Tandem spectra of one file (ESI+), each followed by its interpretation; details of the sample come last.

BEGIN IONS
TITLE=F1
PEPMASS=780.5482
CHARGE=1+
86.0962 11 C5H12N+
146.9817 98 C2H5NaO4P+
164.9964 6
184.0747 65 C12H10NO+
185.0780 6
239.2379 6
575.5006 30
576.5126 11
577.5004 6
597.4856 73
598.4872 25
599.4967 8
643.5275 27
644.5343 7
713.5773 5
717.5947 5
721.4761 59 C39H71NaO8P+ loss of C3H9N
722.4852 29 C39H72NaO8P+•
723.4995 9
780.5477 100 precursor
END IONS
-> Ion C42H80NNaO8P+, likely [M+Na]+ of C42H80NO8P; structure open. Likely class: Glycerophospholipids. tR 775 s.

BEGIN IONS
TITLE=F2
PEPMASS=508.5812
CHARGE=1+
492.5511 9 C34H70N+ loss of CH4
493.5563 5
506.3391 4
506.5602 7
508.5799 100 precursor
END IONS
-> The ion is C35H74N+. tR 746 s.

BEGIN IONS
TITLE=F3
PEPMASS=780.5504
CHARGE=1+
86.0960 7 C5H12N+
109.0999 2
123.1166 2
146.9814 93 C2H5NaO4P+
164.9921 6 C2H7NaO5P+
184.0730 86
185.0726 2
389.3063 3
390.3020 2
441.2325 2
465.2347 5
478.3257 2
575.5023 38
576.5043 17
577.5165 4
597.4858 79
598.4915 28
599.4934 8
600.5046 3
721.4794 74 C39H71NaO8P+ loss of C3H9N
722.4788 32
723.4877 11
724.4830 2
780.5487 100 precursor
END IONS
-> The ion is C42H80NNaO8P+. Likely class: Glycerophospholipids. tR 783 s.

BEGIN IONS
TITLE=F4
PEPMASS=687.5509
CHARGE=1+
383.3154 14 C23H43O4+
405.2942 6
409.3342 7
431.3177 8
577.5169 7
578.5212 5
600.5004 5
617.5101 63 C37H70NaO5+ loss of C4H6O
618.5138 23
619.5269 10
685.4259 8
687.5521 100 precursor
END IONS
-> Ion C41H76NaO6+, likely [M+Na]+ of C41H76O6; structure open. Likely class: Glycerolipids. tR 757 s.

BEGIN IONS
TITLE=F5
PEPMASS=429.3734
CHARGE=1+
109.1008 3
131.0854 3
135.0783 3
137.0962 6 C9H13O+
149.0963 7 C10H13O+
151.0708 3
159.1154 3
163.1122 12 C11H15O+
165.0900 100 C10H13O2+
166.0926 8
173.1329 3
175.1103 7
177.0915 21 C11H13O2+
177.1294 3
184.0703 3
187.1115 4
191.1062 18 C12H15O2+
192.1102 2
201.1239 6
203.1080 4
203.1468 2
204.1158 2
205.1217 10 C13H17O2+
219.1384 12 C14H19O2+
233.1535 4 C15H21O2+
247.1730 4
261.1872 4
275.2007 3
289.2214 2
303.2403 3
317.2444 3
331.2561 3
401.3438 4
429.3730 19 precursor
END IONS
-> The ion is C29H49O2+. tR 633 s.
Ranked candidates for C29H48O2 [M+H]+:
Cc1c(C)c2c(c(C)c1O)CCC(C)(C=CCC(C)CCCC(C)CCCC(C)C)O2 0.26
not listed 0.74

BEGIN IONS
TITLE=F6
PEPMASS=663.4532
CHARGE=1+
383.1387 7 C22H24O4P+
439.2032 35 C26H32O4P+
440.2078 8
495.2657 100 C30H40O4P+
496.2699 33
497.2722 5
551.3286 75 C34H48O4P+
552.3321 26
553.3346 5
607.3908 41 C38H56O4P+ loss of C4H8
608.3958 18
609.3970 4
663.4532 17 precursor
END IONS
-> Tris(2,4-di-tert-butylphenyl)phosphate, C42H63O4P, [M+H]+, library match (level 2). SMILES CC(C)(C)c1ccc(OP(=O)(Oc2ccc(C(C)(C)C)cc2C(C)(C)C)Oc2ccc(C(C)(C)C)cc2C(C)(C)C)c(C(C)(C)C)c1. (Organic phosphoric acids and derivatives). tR 709 s.

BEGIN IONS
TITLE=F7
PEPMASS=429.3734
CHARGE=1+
95.0856 2
135.0809 4 C9H11O+
137.0608 2
137.0962 6 C9H13O+
139.0749 4
149.0960 13 C10H13O+
151.0745 2
159.1153 2
163.1118 18 C11H15O+
164.1149 2
165.0910 100 C10H13O2+
166.0947 8
167.0698 3
173.1312 2
175.1132 6
177.0903 18 C11H13O2+
177.1264 3
178.0934 2
187.1107 4 C13H15O+
189.1244 2
191.1060 16 C12H15O2+
192.1099 3
201.1276 5 C14H17O+
203.1062 3
203.1432 2
205.1219 15 C13H17O2+
206.1266 2
215.1442 2
219.1387 12
233.1546 4
247.1685 3
275.1996 2
289.2179 2
303.2321 2
411.3607 2
429.3740 18 precursor
END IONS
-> The ion is C29H49O2+. Likely class: Prenol lipids. tR 641 s.

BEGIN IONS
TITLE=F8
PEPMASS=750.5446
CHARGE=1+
81.0702 2
93.0682 2
107.0858 3
109.1014 3
121.1014 5 C9H13+
131.0855 3
135.1170 3
145.1039 2
147.1163 2
159.1163 3
184.0732 41 C5H15NO4P+
185.0786 4
265.2535 3
266.2851 7
279.2675 14 C19H35O+
341.3078 2
356.2950 7 C24H38NO+
359.2595 4
361.2709 5
364.2616 20
365.2654 3
387.2903 100 C25H39O3+
388.2935 34
389.2975 6
438.2975 2
605.5497 12 C39H73O4+
606.5551 44
607.5560 13
609.5246 8 C41H69O3+
610.5368 4
611.5404 21 C41H71O3+
612.5410 6
705.4752 2
748.5284 3
748.5885 2
750.5539 7
END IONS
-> The ion is C43H77NO7P+. tR 609 s.

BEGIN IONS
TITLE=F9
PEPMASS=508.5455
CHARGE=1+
256.2635 5 C16H34NO+
284.2940 3 C18H38NO+
492.5480 4
506.5402 2
508.5463 100
END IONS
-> The ion is C34H70NO+. tR 719 s.
Ranked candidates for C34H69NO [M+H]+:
N-octadecylhexadecanamide, CCCCCCCCCCCCCCCCCCNC(=O)CCCCCCCCCCCCCCC 0.32
N-hexadecyloctadecanamide, CCCCCCCCCCCCCCCCCC(=O)NCCCCCCCCCCCCCCCC 0.10
not listed 0.58

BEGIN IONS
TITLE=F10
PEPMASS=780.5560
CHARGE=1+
86.0975 9
146.9812 87 C2H5NaO4P+
164.9934 6
184.0728 53
239.2384 4
263.2354 4 C18H31O+
465.2350 6 C23H39NaO6P+
575.5058 25 C40H65NO+•
576.5027 13
577.5281 4
597.4859 57
598.4901 19
599.4858 10
641.5137 15 C41H69O5+
642.5092 7 C40H68NO5+
721.3337 3
721.4750 42 C39H71NaO8P+ loss of C3H9N
722.4828 30 C39H72NaO8P+•
723.4905 8 C39H73NaO8P+ loss of C3H7N
780.5491 100 precursor
END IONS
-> Ion C42H80NNaO8P+, likely [M+Na]+ of C42H80NO8P; structure open. Likely class: Glycerophospholipids. tR 732 s.

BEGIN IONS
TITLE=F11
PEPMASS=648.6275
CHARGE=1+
252.2681 10 C17H34N+
253.2728 2
264.2681 100 C18H34N+
265.2729 21
282.2804 24
283.2837 5
612.6058 3
630.6197 10 C42H80NO2+ loss of H2O
631.6193 4
645.5977 4
END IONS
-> Cer 18:1;O2/24:1, C42H81NO3, [M+H]+; ceramide by its class-specific fragments. Double-bond positions are not determined. tR 706 s.

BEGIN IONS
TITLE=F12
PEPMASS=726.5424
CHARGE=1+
91.0546 2
95.0838 4
97.1016 2
109.1011 2
123.1146 3
146.9811 3
147.1177 3
161.1334 2
184.0731 29 C5H15NO4P+
263.2358 3
292.3047 3
305.2834 5 C21H37O+
306.2767 4
337.2745 100 C21H37O3+
338.2772 21
339.2857 6
361.2759 3
390.2769 16
391.2780 4
478.3234 2
585.5248 11 C39H69O3+
586.5233 6
589.5193 6 C38H69O4+
END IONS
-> The ion is C41H77NO7P+. Likely class: Glycerophospholipids. tR 609 s.

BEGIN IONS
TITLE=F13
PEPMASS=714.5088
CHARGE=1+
121.1009 5 C9H13+
123.1150 2
137.1334 3
147.1176 3
149.1345 4
151.1442 2
161.1333 3
163.1494 3
177.1629 2
184.0735 16 C5H15NO4P+
219.2080 4
237.2188 5
263.2354 6
280.2604 6
306.2771 3
311.2592 4
312.2570 2
337.2735 6 C21H37O3+
339.2912 3
435.2685 3
573.4878 100 C37H65O4+
574.4935 47
575.4948 13
576.4988 2
577.5139 7
615.5018 3
617.5048 3
657.5002 5
658.5125 3
END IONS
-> The ion is C39H73NO8P+. Likely class: Glycerophospholipids. tR 635 s.

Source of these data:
Source given for the study: food metagenome
Acquired on: maXis
Material: Licorice
Food category: food_source_plant
Extract: ethanol-water (19:1)
Method: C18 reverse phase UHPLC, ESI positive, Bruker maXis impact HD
Setting: solid material, frozen
Project: GFOP - Food - Beverage - Data set 1
MassIVE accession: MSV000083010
